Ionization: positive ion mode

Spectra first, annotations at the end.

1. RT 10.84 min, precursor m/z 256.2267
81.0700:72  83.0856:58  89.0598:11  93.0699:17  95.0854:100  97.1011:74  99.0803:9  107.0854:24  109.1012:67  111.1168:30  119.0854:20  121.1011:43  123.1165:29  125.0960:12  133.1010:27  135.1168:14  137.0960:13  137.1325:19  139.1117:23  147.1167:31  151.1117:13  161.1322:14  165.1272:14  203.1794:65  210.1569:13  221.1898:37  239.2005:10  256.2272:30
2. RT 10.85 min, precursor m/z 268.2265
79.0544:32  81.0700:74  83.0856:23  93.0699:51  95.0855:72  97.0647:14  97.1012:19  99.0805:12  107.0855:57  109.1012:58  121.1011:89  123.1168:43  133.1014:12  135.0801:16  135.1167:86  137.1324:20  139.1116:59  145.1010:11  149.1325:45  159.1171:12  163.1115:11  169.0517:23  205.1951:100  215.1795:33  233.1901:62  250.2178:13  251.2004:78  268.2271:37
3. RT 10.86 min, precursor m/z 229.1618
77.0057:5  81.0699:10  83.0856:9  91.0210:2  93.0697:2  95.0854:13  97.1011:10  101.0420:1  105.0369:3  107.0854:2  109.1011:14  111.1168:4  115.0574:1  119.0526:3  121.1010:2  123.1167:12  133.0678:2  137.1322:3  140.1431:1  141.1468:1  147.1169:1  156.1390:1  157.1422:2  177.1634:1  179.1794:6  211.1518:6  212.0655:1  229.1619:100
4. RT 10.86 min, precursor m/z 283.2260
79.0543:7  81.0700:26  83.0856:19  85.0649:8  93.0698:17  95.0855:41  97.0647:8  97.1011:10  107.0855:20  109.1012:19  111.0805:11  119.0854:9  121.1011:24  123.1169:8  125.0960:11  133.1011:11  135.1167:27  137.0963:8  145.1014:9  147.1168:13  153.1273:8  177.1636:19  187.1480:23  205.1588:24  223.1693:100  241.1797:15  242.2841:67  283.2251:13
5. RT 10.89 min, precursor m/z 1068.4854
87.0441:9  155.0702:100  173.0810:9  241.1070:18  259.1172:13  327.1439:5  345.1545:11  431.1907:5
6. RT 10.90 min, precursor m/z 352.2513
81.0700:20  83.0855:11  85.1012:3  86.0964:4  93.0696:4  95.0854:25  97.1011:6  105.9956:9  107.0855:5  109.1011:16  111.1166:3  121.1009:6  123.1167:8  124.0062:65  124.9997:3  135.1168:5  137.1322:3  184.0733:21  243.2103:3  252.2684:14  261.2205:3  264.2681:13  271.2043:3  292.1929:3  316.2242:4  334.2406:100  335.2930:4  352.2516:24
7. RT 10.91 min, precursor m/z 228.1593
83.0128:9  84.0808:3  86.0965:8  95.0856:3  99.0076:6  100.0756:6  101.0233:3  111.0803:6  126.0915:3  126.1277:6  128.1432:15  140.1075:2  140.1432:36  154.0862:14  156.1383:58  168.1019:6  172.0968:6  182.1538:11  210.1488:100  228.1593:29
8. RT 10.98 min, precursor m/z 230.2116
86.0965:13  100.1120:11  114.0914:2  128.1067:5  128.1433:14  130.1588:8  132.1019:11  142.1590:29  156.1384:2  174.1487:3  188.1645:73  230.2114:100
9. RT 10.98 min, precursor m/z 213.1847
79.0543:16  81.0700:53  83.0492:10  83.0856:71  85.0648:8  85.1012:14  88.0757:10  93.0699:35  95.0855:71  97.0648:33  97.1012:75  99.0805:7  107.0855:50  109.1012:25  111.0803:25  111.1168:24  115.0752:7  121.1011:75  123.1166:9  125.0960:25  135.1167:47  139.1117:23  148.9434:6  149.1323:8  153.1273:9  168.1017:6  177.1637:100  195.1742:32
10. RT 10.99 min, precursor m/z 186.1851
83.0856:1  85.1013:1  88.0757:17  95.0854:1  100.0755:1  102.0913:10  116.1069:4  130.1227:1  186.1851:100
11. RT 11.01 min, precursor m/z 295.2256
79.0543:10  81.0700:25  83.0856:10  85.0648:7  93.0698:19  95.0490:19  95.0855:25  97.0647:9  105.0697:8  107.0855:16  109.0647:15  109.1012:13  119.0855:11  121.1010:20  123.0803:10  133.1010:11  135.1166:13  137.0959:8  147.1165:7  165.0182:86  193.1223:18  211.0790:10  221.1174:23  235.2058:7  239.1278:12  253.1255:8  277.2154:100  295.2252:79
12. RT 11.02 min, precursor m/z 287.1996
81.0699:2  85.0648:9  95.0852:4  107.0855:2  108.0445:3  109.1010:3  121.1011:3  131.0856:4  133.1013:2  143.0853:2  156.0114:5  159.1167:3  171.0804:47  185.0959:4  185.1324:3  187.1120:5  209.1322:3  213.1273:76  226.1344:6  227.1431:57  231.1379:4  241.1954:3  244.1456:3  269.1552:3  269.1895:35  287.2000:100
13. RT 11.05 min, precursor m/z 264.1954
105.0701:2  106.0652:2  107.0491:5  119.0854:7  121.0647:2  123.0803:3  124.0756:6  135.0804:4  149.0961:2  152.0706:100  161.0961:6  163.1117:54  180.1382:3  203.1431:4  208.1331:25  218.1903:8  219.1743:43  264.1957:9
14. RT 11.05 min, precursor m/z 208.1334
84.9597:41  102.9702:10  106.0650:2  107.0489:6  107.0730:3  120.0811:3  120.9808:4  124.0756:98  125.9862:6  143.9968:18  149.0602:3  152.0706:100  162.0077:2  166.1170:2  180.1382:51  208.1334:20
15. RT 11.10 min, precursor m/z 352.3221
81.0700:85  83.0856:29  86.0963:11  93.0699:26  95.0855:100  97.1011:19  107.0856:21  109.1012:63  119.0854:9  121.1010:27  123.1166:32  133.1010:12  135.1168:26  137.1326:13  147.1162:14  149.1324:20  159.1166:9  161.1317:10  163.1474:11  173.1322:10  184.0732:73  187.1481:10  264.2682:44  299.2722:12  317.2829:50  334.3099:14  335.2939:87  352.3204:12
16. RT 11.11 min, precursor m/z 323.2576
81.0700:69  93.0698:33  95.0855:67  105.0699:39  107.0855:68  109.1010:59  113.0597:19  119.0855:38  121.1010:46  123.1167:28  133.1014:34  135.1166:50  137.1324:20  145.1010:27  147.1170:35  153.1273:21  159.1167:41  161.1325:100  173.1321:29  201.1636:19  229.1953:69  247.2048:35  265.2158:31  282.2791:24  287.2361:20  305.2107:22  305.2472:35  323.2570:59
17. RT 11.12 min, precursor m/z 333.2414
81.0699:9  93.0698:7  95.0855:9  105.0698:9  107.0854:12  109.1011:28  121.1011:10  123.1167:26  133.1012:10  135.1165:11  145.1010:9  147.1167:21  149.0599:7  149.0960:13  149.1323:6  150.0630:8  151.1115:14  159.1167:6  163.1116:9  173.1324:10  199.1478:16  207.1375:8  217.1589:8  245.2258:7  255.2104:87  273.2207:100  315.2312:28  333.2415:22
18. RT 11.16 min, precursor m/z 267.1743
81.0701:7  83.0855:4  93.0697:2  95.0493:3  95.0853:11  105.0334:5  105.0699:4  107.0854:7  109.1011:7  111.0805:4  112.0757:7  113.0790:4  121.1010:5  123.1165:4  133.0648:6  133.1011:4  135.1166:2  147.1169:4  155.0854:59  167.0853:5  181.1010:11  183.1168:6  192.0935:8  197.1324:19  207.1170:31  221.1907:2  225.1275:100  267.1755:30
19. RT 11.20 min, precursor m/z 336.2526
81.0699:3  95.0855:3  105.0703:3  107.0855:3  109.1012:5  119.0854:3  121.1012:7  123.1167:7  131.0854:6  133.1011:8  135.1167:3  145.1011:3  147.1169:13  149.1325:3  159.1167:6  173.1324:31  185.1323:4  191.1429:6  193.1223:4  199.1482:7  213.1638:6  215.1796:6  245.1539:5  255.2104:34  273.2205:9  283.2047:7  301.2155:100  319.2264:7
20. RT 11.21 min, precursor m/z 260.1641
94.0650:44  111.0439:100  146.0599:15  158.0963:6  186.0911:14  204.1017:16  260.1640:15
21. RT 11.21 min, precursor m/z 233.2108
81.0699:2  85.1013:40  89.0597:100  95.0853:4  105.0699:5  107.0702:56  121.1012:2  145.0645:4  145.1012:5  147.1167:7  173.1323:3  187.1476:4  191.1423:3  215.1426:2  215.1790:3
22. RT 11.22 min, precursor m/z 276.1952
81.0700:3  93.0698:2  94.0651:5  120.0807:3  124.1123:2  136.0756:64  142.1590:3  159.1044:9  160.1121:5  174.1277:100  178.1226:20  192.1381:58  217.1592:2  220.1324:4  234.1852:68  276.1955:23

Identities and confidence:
1 (256.2267): The ion is C15H30NO2+.
Peaks:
81.0700: C6H9+
83.0856: C6H11+
93.0699: C7H9+
95.0854: C7H11+
97.1011: C7H13+
99.0803: C6H11O+
107.0854: C8H11+
109.1012: C8H13+
111.1168: C8H15+
119.0854: C9H11+
121.1011: C9H13+
123.1165: C9H15+
125.0960: C8H13O+
133.1010: C10H13+
135.1168: C10H15+
137.0960: C9H13O+
137.1325: C10H17+
139.1117: C9H15O+
161.1322: C12H17+ loss of C3H13NO2
203.1794: C15H23+ loss of 2 H2O + NH3
221.1898: C15H25O+ loss of H2O + NH3
239.2005: C15H27O2+ loss of NH3
256.2272: C15H30NO2+ precursor
2 (268.2265): The ion is C16H30NO2+.
Peaks:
79.0544: C6H7+
81.0700: C6H9+
83.0856: C6H11+
93.0699: C7H9+
95.0855: C7H11+
97.0647: C6H9O+
97.1012: C7H13+
99.0805: C6H11O+
107.0855: C8H11+
109.1012: C8H13+
121.1011: C9H13+
123.1168: C9H15+
133.1014: C10H13+
135.0801: C9H11O+
135.1167: C10H15+
137.1324: C10H17+
139.1116: C9H15O+
145.1010: C11H13+
149.1325: C11H17+
205.1951: C15H25+ loss of CH5NO2
215.1795: C16H23+ loss of 2 H2O + NH3
233.1901: C16H25O+ loss of H2O + NH3
250.2178: C16H28NO+ loss of H2O
251.2004: C16H27O2+ loss of NH3
268.2271: C16H30NO2+ precursor
3 (229.1618): The ion is C13H25OS+.
Peaks:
77.0057: C2H5OS+
81.0699: C6H9+
83.0856: C6H11+
91.0210: C3H7OS+
93.0697: C7H9+
95.0854: C7H11+
97.1011: C7H13+
101.0420: C5H9S+
105.0369: C4H9OS+
107.0854: C8H11+
109.1011: C8H13+
111.1168: C8H15+
115.0574: C6H11S+
119.0526: C5H11OS+
121.1010: C9H13+
123.1167: C9H15+
133.0678: C6H13OS+ loss of C7H12
137.1322: C10H17+ loss of C3H8OS
177.1634: C13H21+ loss of H4OS
179.1794: C13H23+ loss of H2OS
211.1518: C13H23S+ loss of H2O
229.1619: C13H25OS+ precursor
4 (283.2260): The ion is C17H31O3+.
Peaks:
79.0543: C6H7+
81.0700: C6H9+
83.0856: C6H11+
85.0649: C5H9O+
93.0698: C7H9+
95.0855: C7H11+
97.0647: C6H9O+
97.1011: C7H13+
107.0855: C8H11+
109.1012: C8H13+
111.0805: C7H11O+
119.0854: C9H11+
121.1011: C9H13+
123.1169: C9H15+
125.0960: C8H13O+
133.1011: C10H13+
135.1167: C10H15+
137.0963: C9H13O+
145.1014: C11H13+
147.1168: C11H15+
153.1273: C10H17O+
177.1636: C13H21+
187.1480: C14H19+ loss of C3H12O3
205.1588: C14H21O+ loss of C3H10O2
223.1693: C14H23O2+ loss of C3H8O
241.1797: C14H25O3+ loss of C3H6
283.2251: C17H31O3+ precursor
5 (1068.4854): Likely formula C48H74O25 ([M+NH4]+, ion C48H78NO25+). Likely class: Carboxylic acids and derivatives.
Peaks:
87.0441: C4H7O2+
155.0702: C8H11O3+
173.0810: C8H13O4+
241.1070: C12H17O5+
259.1172: C12H19O6+
327.1439: C16H23O7+
345.1545: C16H25O8+
431.1907: C20H31O10+
Possible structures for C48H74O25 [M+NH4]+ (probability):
CC(O)CC(=O)OC(C)CC(=O)OC(C)CC(=O)OC(C)CC(=O)OC(C)CC(=O)OC(C)CC(=O)OC(C)CC(=O)OC(C)CC(=O)OC(C)CC(=O)OC(C)CC(=O)OC(C)CC(=O)OC(C)CC(=O)O (in silico): 21%
other: 79%
6 (352.2513): Likely formula C17H37NO4S ([M+H]+, ion C17H38NO4S+). Likely class: Organic sulfonic acids and derivatives.
Peaks:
81.0700: C6H9+
83.0855: C6H11+
93.0696: C7H9+
95.0854: C7H11+
97.1011: C7H13+
105.9956: C2H4NO2S+
107.0855: C8H11+
109.1011: C8H13+
121.1009: C9H13+
123.1167: C9H15+
124.0062: C2H6NO3S+
135.1168: C10H15+
252.2684: C17H34N+ loss of H4O4S
334.2406: C17H36NO3S+ loss of H2O
352.2516: C17H38NO4S+ precursor
Possible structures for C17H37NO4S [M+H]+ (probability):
Capnine, CC(C)CCCCCCCCCCCC(O)C(N)CS(=O)(=O)O: 30%
CCCCCCCCCCCCCCC(O)C(N)CS(=O)(=O)O (in silico): 8%
other: 62%
7 (228.1593): Likely formula C12H21NO3 ([M+H]+, ion C12H22NO3+).
Peaks:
83.0128: C4H3O2+
86.0965: C5H12N+
99.0076: C4H3O3+
100.0756: C5H10NO+
111.0803: C7H11O+
126.1277: C8H16N+
128.1432: C8H18N+
140.1432: C9H18N+ loss of C3H4O3
154.0862: C8H12NO2+ loss of C4H10O
156.1383: C9H18NO+ loss of C3H4O2
168.1019: C9H14NO2+ loss of C3H8O
172.0968: C8H14NO3+ loss of C4H8
182.1538: C11H20NO+ loss of CH2O2
210.1488: C12H20NO2+ loss of H2O
228.1593: C12H22NO3+ precursor
8 (230.2116): Likely formula C13H27NO2 ([M+H]+, ion C13H28NO2+). Likely class: Carboxylic acids and derivatives.
Peaks:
86.0965: C5H12N+
100.1120: C6H14N+
128.1067: C7H14NO+
128.1433: C8H18N+
130.1588: C8H20N+
132.1019: C6H14NO2+ loss of C7H14
142.1590: C9H20N+ loss of C4H8O2
188.1645: C10H22NO2+ loss of C3H6
230.2114: C13H28NO2+ precursor
Possible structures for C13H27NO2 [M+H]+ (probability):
N,N-dibutyl-2-propoxyacetamide, CCCCN(CCCC)C(=O)COCCC: 41%
other: 59%
9 (213.1847): [M+H]+, C13H24O2, CCCCCCCCC1CCCC(=O)O1, delta-Tridecalactone [level 2]. Belongs to Organoheterocyclic compounds / Lactones.
Peaks:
81.0700: C6H9+
83.0856: C6H11+
85.1012: C6H13+ from *CCCCCC
93.0699: C7H9+
95.0855: C7H11+
97.1012: C7H13+
99.0805: C6H11O+
107.0855: C8H11+
109.1012: C8H13+
111.1168: C8H15+
115.0752: C6H11O2+ from *CC1CCCC(=O)O1
123.1166: C9H15+ loss of C4H10O2
125.0960: C8H13O+ loss of C5H12O
135.1167: C10H15+ loss of C3H10O2
139.1117: C9H15O+ loss of C4H10O
149.1323: C11H17+ loss of C2H8O2
153.1273: C10H17O+ loss of C3H8O
177.1637: C13H21+ loss of 2 H2O
195.1742: C13H23O+ loss of H2O
10 (186.1851): Likely formula C11H23NO ([M+H]+, ion C11H24NO+).
Peaks:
85.1013: C6H13+
88.0757: C4H10NO+ loss of C7H14
100.0755: C5H10NO+ loss of C6H14
102.0913: C5H12NO+ loss of C6H12
116.1069: C6H14NO+ loss of C5H10
130.1227: C7H16NO+ loss of C4H8
186.1851: C11H24NO+ precursor
Possible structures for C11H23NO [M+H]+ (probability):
undecanamide, CCCCCCCCCCC(N)=O: 49%
other: 51%
11 (295.2256): The ion is C18H31O3+.
Peaks:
79.0543: C6H7+
81.0700: C6H9+
83.0856: C6H11+
85.0648: C5H9O+
93.0698: C7H9+
95.0490: C6H7O+
95.0855: C7H11+
97.0647: C6H9O+
105.0697: C8H9+
107.0855: C8H11+
109.0647: C7H9O+
109.1012: C8H13+
119.0855: C9H11+
121.1010: C9H13+
123.0803: C8H11O+
133.1010: C10H13+
135.1166: C10H15+
137.0959: C9H13O+
147.1165: C11H15+
193.1223: C12H17O2+
235.2058: C16H27O+ loss of C2H4O2
277.2154: C18H29O2+ loss of H2O
295.2252: C18H31O3+ precursor
12 (287.1996): The ion is C19H27O2+.
Peaks:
85.0648: C5H9O+
95.0852: C7H11+
131.0856: C10H11+
171.0804: C12H11O+
185.0959: C13H13O+
187.1120: C13H15O+
209.1322: C16H17+ loss of C3H10O2
213.1273: C15H17O+ loss of C4H10O
227.1431: C16H19O+ loss of C3H8O
231.1379: C15H19O2+ loss of C4H8
269.1895: C19H25O+ loss of H2O
287.2000: C19H27O2+ precursor
13 (264.1954): The ion is C16H26NO2+.
Peaks:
107.0491: C7H7O+
119.0854: C9H11+
124.0756: C7H10NO+
135.0804: C9H11O+
152.0706: C8H10NO2+
161.0961: C11H13O+
163.1117: C11H15O+
203.1431: C14H19O+ loss of C2H7NO
208.1331: C12H18NO2+ loss of C4H8
218.1903: C15H24N+ loss of CH2O2
219.1743: C15H23O+ loss of CH3NO
264.1957: C16H26NO2+ precursor
14 (208.1334): The ion is C12H18NO2+.
Peaks:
107.0489: C7H7O+
124.0756: C7H10NO+ loss of C5H8O
152.0706: C8H10NO2+ loss of C4H8
180.1382: C11H18NO+ loss of CO
208.1334: C12H18NO2+ precursor
15 (352.3221): Formula only (level 4): C22H41NO2, [M+H]+.
Peaks:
81.0700: C6H9+
83.0856: C6H11+
86.0963: C5H12N+
93.0699: C7H9+
95.0855: C7H11+
97.1011: C7H13+
107.0856: C8H11+
109.1012: C8H13+
119.0854: C9H11+
121.1010: C9H13+
123.1166: C9H15+
133.1010: C10H13+
135.1168: C10H15+
137.1326: C10H17+
147.1162: C11H15+
149.1324: C11H17+
159.1166: C12H15+
161.1317: C12H17+
163.1474: C12H19+
173.1322: C13H17+
187.1481: C14H19+
264.2682: C18H34N+ loss of C4H8O2
299.2722: C22H35+ loss of 2 H2O + NH3
317.2829: C22H37O+ loss of H2O + NH3
334.3099: C22H40NO+ loss of H2O
335.2939: C22H39O2+ loss of NH3
352.3204: C22H42NO2+ precursor
16 (323.2576): The ion is C20H35O3+.
Peaks:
81.0700: C6H9+
93.0698: C7H9+
95.0855: C7H11+
105.0699: C8H9+
107.0855: C8H11+
109.1010: C8H13+
113.0597: C6H9O2+
119.0855: C9H11+
121.1010: C9H13+
123.1167: C9H15+
133.1014: C10H13+
135.1166: C10H15+
137.1324: C10H17+
145.1010: C11H13+
147.1170: C11H15+
153.1273: C10H17O+
159.1167: C12H15+
161.1325: C12H17+
173.1321: C13H17+
229.1953: C17H25+ loss of C3H10O3
247.2048: C17H27O+ loss of C3H8O2
265.2158: C17H29O2+ loss of C3H6O
287.2361: C20H31O+ loss of 2 H2O
305.2472: C20H33O2+ loss of H2O
323.2570: C20H35O3+ precursor
17 (333.2414): The ion is C21H33O3+. Likely class: Prenol lipids.
Peaks:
81.0699: C6H9+
93.0698: C7H9+
95.0855: C7H11+
105.0698: C8H9+
107.0854: C8H11+
109.1011: C8H13+
121.1011: C9H13+
123.1167: C9H15+
133.1012: C10H13+
135.1165: C10H15+
145.1010: C11H13+
147.1167: C11H15+
149.0599: C9H9O2+
149.0960: C10H13O+
149.1323: C11H17+
151.1115: C10H15O+
159.1167: C12H15+
163.1116: C11H15O+
173.1324: C13H17+
199.1478: C15H19+
207.1375: C13H19O2+
217.1589: C15H21O+
245.2258: C18H29+ loss of C3H4O3
255.2104: C19H27+ loss of C2H6O3
273.2207: C19H29O+ loss of C2H4O2
315.2312: C21H31O2+ loss of H2O
333.2415: C21H33O3+ precursor
18 (267.1743): The ion is C19H23O+.
Peaks:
81.0701: C6H9+
83.0855: C6H11+
95.0853: C7H11+
105.0334: C7H5O+
105.0699: C8H9+
107.0854: C8H11+
109.1011: C8H13+
121.1010: C9H13+
133.0648: C9H9O+
147.1169: C11H15+
155.0854: C12H11+
167.0853: C13H11+
181.1010: C14H13+ loss of C5H10O
183.1168: C14H15+ loss of C5H8O
197.1324: C15H17+ loss of C4H6O
207.1170: C16H15+ loss of C3H8O
225.1275: C16H17O+ loss of C3H6
267.1755: C19H23O+ precursor
19 (336.2526): The ion is C20H34NO3+. Likely class: Prenol lipids.
Peaks:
109.1012: C8H13+
121.1012: C9H13+
123.1167: C9H15+
131.0854: C10H11+
133.1011: C10H13+
147.1169: C11H15+
159.1167: C12H15+
173.1324: C13H17+
191.1429: C13H19O+
215.1796: C16H23+
255.2104: C19H27+ loss of CH7NO3
273.2205: C19H29O+ loss of CH5NO2
283.2047: C20H27O+ loss of 2 H2O + NH3
301.2155: C20H29O2+ loss of H2O + NH3
319.2264: C20H31O3+ loss of NH3
20 (260.1641): Likely formula C16H21NO2 ([M+H]+, ion C16H22NO2+). Likely class: Benzene and substituted derivatives.
Peaks:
94.0650: C6H8N+
111.0439: C6H7O2+
146.0599: C9H8NO+
158.0963: C11H12N+
186.0911: C12H12NO+ loss of C4H10O
204.1017: C12H14NO2+ loss of C4H8
260.1640: C16H22NO2+ precursor
21 (233.2108): Likely formula C13H28O3 ([M+H]+, ion C13H29O3+).
Peaks:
85.1013: C6H13+
95.0853: C7H11+
107.0702: C4H11O3+
Possible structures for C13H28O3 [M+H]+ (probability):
2-(2-nonoxyethoxy)ethanol, CCCCCCCCCOCCOCCO: 27%
2-[2-(7-methyloctoxy)ethoxy]ethanol, CC(C)CCCCCCOCCOCCO: 10%
other: 63%
22 (276.1952): Likely formula C17H25NO2 ([M+H]+, ion C17H26NO2+).
Peaks:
94.0651: C6H8N+
136.0756: C8H10NO+
160.1121: C11H14N+
174.1277: C12H16N+
178.1226: C11H16NO+ loss of C6H10O
192.1381: C12H18NO+ loss of C5H8O
234.1852: C15H24NO+ loss of C2H2O
276.1955: C17H26NO2+ precursor
